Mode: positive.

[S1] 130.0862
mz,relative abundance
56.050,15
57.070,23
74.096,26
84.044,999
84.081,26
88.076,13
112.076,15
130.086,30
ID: The ion is C6H12NO2+. Retention 796 s. Energy setting: 40.
Peak formulas, by exact mass: 84.044 = C4H6NO+ loss of C2H6O | 130.086 = precursor

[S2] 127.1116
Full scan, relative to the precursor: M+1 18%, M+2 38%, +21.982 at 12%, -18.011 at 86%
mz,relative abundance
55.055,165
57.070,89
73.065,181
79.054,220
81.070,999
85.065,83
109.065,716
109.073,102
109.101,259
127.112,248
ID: The ion is C8H15O+. Retention 797 s. Energy setting: 40.
Peak formulas, by exact mass: 55.055 = C4H7+ loss of C4H8O | 57.070 = C4H9+ loss of C4H6O | 73.065 = C4H9O+ loss of C4H6 | 79.054 = C6H7+ loss of C2H8O | 81.070 = C6H9+ loss of C2H6O | 85.065 = C5H9O+ loss of C3H6 | 109.101 = C8H13+ loss of H2O | 127.112 = precursor

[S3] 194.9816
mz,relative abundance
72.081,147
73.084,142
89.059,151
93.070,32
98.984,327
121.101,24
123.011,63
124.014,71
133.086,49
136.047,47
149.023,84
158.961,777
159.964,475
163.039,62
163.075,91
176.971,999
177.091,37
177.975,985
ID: The ion is CH9O7P2+. Another ion of the same compound would help confirm this. Retention 797 s. Energy setting: 40.
Peak formulas, by exact mass: 98.984 = H4O4P+ loss of CH5O3P | 158.961 = CH5O5P2+ loss of 2 H2O | 176.971 = CH7O6P2+ loss of H2O

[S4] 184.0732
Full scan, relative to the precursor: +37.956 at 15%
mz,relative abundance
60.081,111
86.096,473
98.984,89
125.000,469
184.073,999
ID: Phosphocholine, C[N+](C)(C)CCOP(=O)([O-])O; C5H15NO4P, [M]+. No standard was run. Retention 797 s. Energy setting: 40.
Peak formulas, by exact mass: 60.081 = C3H10N+ protonated trimethylamine | 86.096 = C5H12N+ loss of H3PO4 | 98.984 = H4O4P+ loss of C5H11N | 125.000 = C2H6O4P+ loss of C3H9N | 184.073 = precursor
Ranked candidates for C5H14NO4P [M]+: Phosphocholine, C[N+](C)(C)CCOP(=O)([O-])O, p=97% | something else, p=3%

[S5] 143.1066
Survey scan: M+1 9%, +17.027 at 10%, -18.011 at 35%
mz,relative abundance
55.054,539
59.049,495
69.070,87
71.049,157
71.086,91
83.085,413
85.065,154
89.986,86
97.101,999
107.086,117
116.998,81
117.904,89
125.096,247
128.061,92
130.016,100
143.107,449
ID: C8H15O2+; most likely C8H14O2 as [M+H]+. No structure assigned. Retention 798 s. Energy setting: 40.
Peak formulas, by exact mass: 55.054 = C4H7+ loss of C4H8O2 | 59.049 = C3H7O+ loss of C5H8O | 69.070 = C5H9+ loss of C3H6O2 | 71.049 = C4H7O+ loss of C4H8O | 71.086 = C5H11+ loss of C3H4O2 | 83.085 = C6H11+ loss of C2H4O2 | 85.065 = C5H9O+ loss of C3H6O | 97.101 = C7H13+ loss of CH2O2 | 107.086 = C8H11+ loss of 2 H2O | 125.096 = C8H13O+ loss of H2O | 143.107 = precursor

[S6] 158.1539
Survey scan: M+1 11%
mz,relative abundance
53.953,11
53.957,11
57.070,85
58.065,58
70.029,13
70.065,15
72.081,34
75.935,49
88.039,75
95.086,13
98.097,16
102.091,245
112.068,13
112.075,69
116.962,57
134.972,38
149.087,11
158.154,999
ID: The ion is C9H20NO+. Retention 798 s. Energy setting: 40.
Peak formulas, by exact mass: 57.070 = C4H9+ | 58.065 = C3H8N+ | 70.065 = C4H8N+ loss of C5H12O | 72.081 = C4H10N+ loss of C5H10O | 95.086 = C7H11+ loss of C2H9NO | 98.097 = C6H12N+ loss of C3H8O | 102.091 = C5H12NO+ loss of C4H8 | 158.154 = precursor

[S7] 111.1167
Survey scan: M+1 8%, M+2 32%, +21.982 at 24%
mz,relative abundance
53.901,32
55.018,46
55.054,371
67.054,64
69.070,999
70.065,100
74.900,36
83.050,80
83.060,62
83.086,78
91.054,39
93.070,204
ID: The ion is C8H15+. Retention 799 s. Energy setting: 40.
Peak formulas, by exact mass: 55.054 = C4H7+ loss of C4H8 | 67.054 = C5H7+ loss of C3H8 | 69.070 = C5H9+ loss of C3H6 | 83.086 = C6H11+ loss of C2H4

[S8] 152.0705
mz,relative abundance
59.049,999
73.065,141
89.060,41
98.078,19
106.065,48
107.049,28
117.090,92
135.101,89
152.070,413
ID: The ion is C8H10NO2+. Retention 799 s. Energy setting: 40.
Peak formulas, by exact mass: 59.049 = C3H7O+ loss of C5H3NO | 106.065 = C7H8N+ loss of CH2O2 | 152.070 = precursor
Ranked candidates: Norepinephrine, NCC(O)c1ccc(O)c(O)c1 as [M+H-H2O]+, p=30% | Indoline-5,6-diol, Oc1cc2c(cc1O)NCC2 as [M+H]+, p=7% | something else, p=63%

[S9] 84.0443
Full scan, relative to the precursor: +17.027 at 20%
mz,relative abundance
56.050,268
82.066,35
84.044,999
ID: The ion is C4H6NO+. May be an in-source fragment. Retention 799 s. Energy setting: 40.
Peak formulas, by exact mass: 56.050 = C3H6N+ loss of CO | 84.044 = precursor

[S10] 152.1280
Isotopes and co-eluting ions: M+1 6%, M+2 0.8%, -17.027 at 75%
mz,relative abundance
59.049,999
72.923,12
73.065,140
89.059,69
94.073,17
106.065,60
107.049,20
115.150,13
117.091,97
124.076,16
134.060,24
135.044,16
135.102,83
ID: C6H18NO3+; most likely C6H14O3 as [M+NH4]+. No structure assigned. Likely class: Organooxygen compounds. Retention 799 s. Energy setting: 40.
Peak formulas, by exact mass: 59.049 = C3H7O+ loss of C3H11NO2 | 73.065 = C4H9O+ loss of C2H9NO2 | 89.059 = C4H9O2+ loss of C2H9NO | 117.091 = C6H13O2+ loss of H2O + NH3 | 135.102 = C6H15O3+ loss of NH3

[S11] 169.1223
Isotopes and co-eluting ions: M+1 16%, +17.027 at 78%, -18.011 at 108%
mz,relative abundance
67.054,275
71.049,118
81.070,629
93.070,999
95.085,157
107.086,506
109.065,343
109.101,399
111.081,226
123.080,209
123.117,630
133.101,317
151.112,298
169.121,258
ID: C10H17O2+; most likely C10H16O2 as [M+H]+. No structure assigned. Retention 800 s. Energy setting: 40.
Peak formulas, by exact mass: 67.054 = C5H7+ | 71.049 = C4H7O+ loss of C6H10O | 81.070 = C6H9+ loss of C4H8O2 | 93.070 = C7H9+ loss of C3H8O2 | 95.085 = C7H11+ loss of C3H6O2 | 107.086 = C8H11+ loss of C2H6O2 | 109.065 = C7H9O+ loss of C3H8O | 109.101 = C8H13+ loss of C2H4O2 | 111.081 = C7H11O+ loss of C3H6O | 123.080 = C8H11O+ loss of C2H6O | 123.117 = C9H15+ loss of CH2O2 | 133.101 = C10H13+ loss of 2 H2O | 151.112 = C10H15O+ loss of H2O | 169.121 = precursor

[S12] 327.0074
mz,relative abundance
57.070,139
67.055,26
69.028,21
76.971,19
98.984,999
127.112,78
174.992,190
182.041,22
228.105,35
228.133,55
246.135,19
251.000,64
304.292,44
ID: The ion is C9H19Cl3O4P+. Likely class: Organic phosphoric acids and derivatives. Retention 800 s. Energy setting: 40.
Peak formulas, by exact mass: 57.070 = C4H9+ | 127.112 = C8H15O+
Ranked candidates for C9H18Cl3O4P [M+H]+: Tris(1-chloro-2-propyl)phosphate, CC(CCl)OP(=O)(OC(C)CCl)OC(C)CCl, p=28% | bis(1-chloropropan-2-yl) 2-chloropropyl phosphate, CC(Cl)COP(=O)(OC(C)CCl)OC(C)CCl, p=5% | Tris(2-chloropropyl) phosphate, CC(Cl)COP(=O)(OCC(C)Cl)OCC(C)Cl, p=4% | something else, p=63%

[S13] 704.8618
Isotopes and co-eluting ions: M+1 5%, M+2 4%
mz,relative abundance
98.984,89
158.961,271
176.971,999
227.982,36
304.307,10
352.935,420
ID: Unassigned. Retention 801 s. Energy setting: 40.

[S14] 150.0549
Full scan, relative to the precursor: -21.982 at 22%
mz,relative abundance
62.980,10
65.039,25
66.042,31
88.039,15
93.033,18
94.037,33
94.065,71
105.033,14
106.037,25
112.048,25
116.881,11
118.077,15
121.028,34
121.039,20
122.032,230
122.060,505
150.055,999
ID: The ion is C8H8NO2+. Retention 802 s. Energy setting: 40.
Peak formulas, by exact mass: 65.039 = C5H5+ loss of C3H3NO2 | 94.065 = C6H8N+ loss of C2O2 | 121.028 = C7H5O2+ loss of CH3N | 122.060 = C7H8NO+ loss of CO | 150.055 = precursor

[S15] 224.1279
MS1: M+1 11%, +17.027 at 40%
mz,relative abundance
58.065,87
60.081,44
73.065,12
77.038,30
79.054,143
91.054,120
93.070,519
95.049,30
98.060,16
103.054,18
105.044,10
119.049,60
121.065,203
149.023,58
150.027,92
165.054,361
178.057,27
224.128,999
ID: The ion is C12H18NO3+. Retention 803 s. Energy setting: 40.
Peak formulas, by exact mass: 58.065 = C3H8N+ | 60.081 = C3H10N+ | 77.038 = C6H5+ | 79.054 = C6H7+ | 91.054 = C7H7+ | 93.070 = C7H9+ | 95.049 = C6H7O+ | 119.049 = C8H7O+ | 121.065 = C8H9O+ | 165.054 = C9H9O3+ loss of C3H9N | 224.128 = precursor
Ranked candidates for C12H18NO3 [M]+: tyrosine betaine, C[N+](C)(C)C(Cc1ccc(O)cc1)C(=O)O, p=10% | C[N+](C)(C)CC(OC(=O)O)c1ccccc1 (in silico), p=5% | something else, p=85%

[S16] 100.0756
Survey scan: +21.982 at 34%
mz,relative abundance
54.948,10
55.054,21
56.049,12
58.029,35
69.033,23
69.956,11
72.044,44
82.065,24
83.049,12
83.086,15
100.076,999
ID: The ion is C5H10NO+. Retention 803 s. Energy setting: 40.
Peak formulas, by exact mass: 55.054 = C4H7+ loss of CH3NO | 56.049 = C3H6N+ loss of C2H4O | 58.029 = C2H4NO+ loss of C3H6 | 69.033 = C4H5O+ loss of CH5N | 72.044 = C3H6NO+ loss of C2H4 | 82.065 = C5H8N+ loss of H2O | 83.049 = C5H7O+ loss of NH3 | 100.076 = precursor

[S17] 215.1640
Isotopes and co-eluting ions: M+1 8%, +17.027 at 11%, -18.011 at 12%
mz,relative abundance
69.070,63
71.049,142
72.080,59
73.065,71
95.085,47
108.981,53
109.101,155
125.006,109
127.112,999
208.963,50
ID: The ion is C12H23O3+. Retention 804 s. Energy setting: 40.
Peak formulas, by exact mass: 69.070 = C5H9+ | 71.049 = C4H7O+ | 73.065 = C4H9O+ | 95.085 = C7H11+ | 109.101 = C8H13+ | 127.112 = C8H15O+ loss of C4H8O2

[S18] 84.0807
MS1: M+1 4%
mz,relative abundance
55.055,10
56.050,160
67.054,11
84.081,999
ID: The ion is C5H10N+. May be an in-source fragment. Retention 804 s. Energy setting: 40.
Peak formulas, by exact mass: 55.055 = C4H7+ loss of CH3N | 56.050 = C3H6N+ loss of C2H4 | 67.054 = C5H7+ loss of NH3 | 84.081 = precursor

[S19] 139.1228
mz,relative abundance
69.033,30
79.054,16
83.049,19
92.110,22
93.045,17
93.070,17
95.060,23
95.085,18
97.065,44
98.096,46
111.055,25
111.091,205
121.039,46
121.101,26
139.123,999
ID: The ion is C8H15N2+. Retention 804 s. Energy setting: 40.
Peak formulas, by exact mass: 79.054 = C6H7+ loss of C2H8N2 | 93.070 = C7H9+ loss of CH6N2 | 95.060 = C5H7N2+ loss of C3H8 | 95.085 = C7H11+ loss of CH4N2 | 98.096 = C6H12N+ loss of C2H3N | 111.091 = C6H11N2+ loss of C2H4 | 139.123 = precursor

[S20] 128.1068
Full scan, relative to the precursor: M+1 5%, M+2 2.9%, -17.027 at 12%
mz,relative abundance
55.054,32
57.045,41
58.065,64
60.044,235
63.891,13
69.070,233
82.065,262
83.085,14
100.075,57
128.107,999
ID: The ion is C7H14NO+. Retention 805 s. Energy setting: 40.
Peak formulas, by exact mass: 55.054 = C4H7+ loss of C3H7NO | 58.065 = C3H8N+ loss of C4H6O | 60.044 = C2H6NO+ loss of C5H8 | 69.070 = C5H9+ loss of C2H5NO | 82.065 = C5H8N+ loss of C2H6O | 83.085 = C6H11+ loss of CH3NO | 100.075 = C5H10NO+ loss of C2H4 | 128.107 = precursor

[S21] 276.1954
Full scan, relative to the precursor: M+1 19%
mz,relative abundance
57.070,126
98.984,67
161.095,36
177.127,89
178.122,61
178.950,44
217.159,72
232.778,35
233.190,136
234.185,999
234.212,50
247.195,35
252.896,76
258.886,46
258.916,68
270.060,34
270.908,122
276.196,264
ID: The ion is C17H26NO2+. Retention 805 s. Energy setting: 40.
Peak formulas, by exact mass: 57.070 = C4H9+ | 177.127 = C12H17O+ loss of C5H9NO | 178.122 = C11H16NO+ loss of C6H10O | 217.159 = C15H21O+ loss of C2H5NO | 233.190 = C16H25O+ loss of HNCO | 234.185 = C15H24NO+ loss of C2H2O | 276.196 = precursor

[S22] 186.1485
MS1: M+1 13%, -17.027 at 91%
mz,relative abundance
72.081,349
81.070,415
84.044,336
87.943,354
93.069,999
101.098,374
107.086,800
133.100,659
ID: The ion is C10H20NO2+. Retention 806 s. Energy setting: 40.
Peak formulas, by exact mass: 72.081 = C4H10N+ | 81.070 = C6H9+ | 84.044 = C4H6NO+ | 93.069 = C7H9+ loss of C3H11NO2 | 107.086 = C8H11+ loss of C2H9NO2 | 133.100 = C10H13+ loss of 2 H2O + NH3

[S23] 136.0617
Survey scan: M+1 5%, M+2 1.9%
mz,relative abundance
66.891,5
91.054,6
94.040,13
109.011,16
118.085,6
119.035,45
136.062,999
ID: The ion is C5H6N5+. Likely class: Imidazopyrimidines. Retention 806 s. Energy setting: 40.
Peak formulas, by exact mass: 94.040 = C4H4N3+ loss of CH2N2 | 119.035 = C5H3N4+ loss of NH3 | 136.062 = precursor

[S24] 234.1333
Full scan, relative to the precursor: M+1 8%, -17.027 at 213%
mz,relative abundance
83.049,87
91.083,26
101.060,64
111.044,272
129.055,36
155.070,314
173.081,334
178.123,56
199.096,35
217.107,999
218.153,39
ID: The ion is C10H20NO5+. Retention 806 s. Energy setting: 40.
Peak formulas, by exact mass: 83.049 = C5H7O+ | 101.060 = C5H9O2+ | 111.044 = C6H7O2+ | 155.070 = C8H11O3+ loss of C2H9NO2 | 173.081 = C8H13O4+ loss of C2H7NO | 217.107 = C10H17O5+ loss of NH3

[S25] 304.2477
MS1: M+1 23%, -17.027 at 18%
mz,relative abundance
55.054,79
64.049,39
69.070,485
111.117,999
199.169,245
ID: The ion is C16H34NO4+. Likely class: Carboxylic acids and derivatives. Retention 806 s. Energy setting: 40.
Peak formulas, by exact mass: 55.054 = C4H7+ | 69.070 = C5H9+ | 111.117 = C8H15+ | 199.169 = C12H23O2+

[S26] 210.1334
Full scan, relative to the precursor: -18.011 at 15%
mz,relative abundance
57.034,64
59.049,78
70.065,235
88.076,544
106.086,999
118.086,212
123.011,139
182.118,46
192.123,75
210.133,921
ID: The ion is C8H20NO5+. Likely class: Organonitrogen compounds. Retention 807 s. Energy setting: 40.
Peak formulas, by exact mass: 57.034 = C3H5O+ | 59.049 = C3H7O+ | 70.065 = C4H8N+ | 88.076 = C4H10NO+ | 106.086 = C4H12NO2+ | 118.086 = C5H12NO2+ loss of C3H8O3 | 192.123 = C8H18NO4+ loss of H2O | 210.133 = precursor

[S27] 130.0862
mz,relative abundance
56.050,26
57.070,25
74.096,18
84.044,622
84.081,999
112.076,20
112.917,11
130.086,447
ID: The ion is C6H12NO2+. Likely class: Carboxylic acids and derivatives. Retention 807 s. Energy setting: 40.
Peak formulas, by exact mass: 84.044 = C4H6NO+ loss of C2H6O | 84.081 = C5H10N+ loss of CH2O2 | 130.086 = precursor

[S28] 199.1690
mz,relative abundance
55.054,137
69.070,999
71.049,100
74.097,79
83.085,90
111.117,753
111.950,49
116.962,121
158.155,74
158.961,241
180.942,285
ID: The ion is C12H23O2+. May be an in-source fragment. Retention 807 s. Energy setting: 40.
Peak formulas, by exact mass: 55.054 = C4H7+ | 69.070 = C5H9+ | 71.049 = C4H7O+ | 83.085 = C6H11+ | 111.117 = C8H15+ loss of C4H8O2

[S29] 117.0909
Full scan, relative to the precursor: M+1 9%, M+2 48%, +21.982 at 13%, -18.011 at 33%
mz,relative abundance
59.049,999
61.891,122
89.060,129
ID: The ion is C6H13O2+. Retention 807 s. Energy setting: 40.
Peak formulas, by exact mass: 59.049 = C3H7O+ loss of C3H6O | 89.060 = C4H9O2+ loss of C2H4

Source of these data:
Instrument: Thermo Q Exactive HF-X Orbitrap
Run details: run type: pooled QC; method: data-dependent MS/MS, positive mode; chromatography: HILIC; SeQuant ZIC- pHILIC (150 x 2.1mm,5um); material: Brain
Study: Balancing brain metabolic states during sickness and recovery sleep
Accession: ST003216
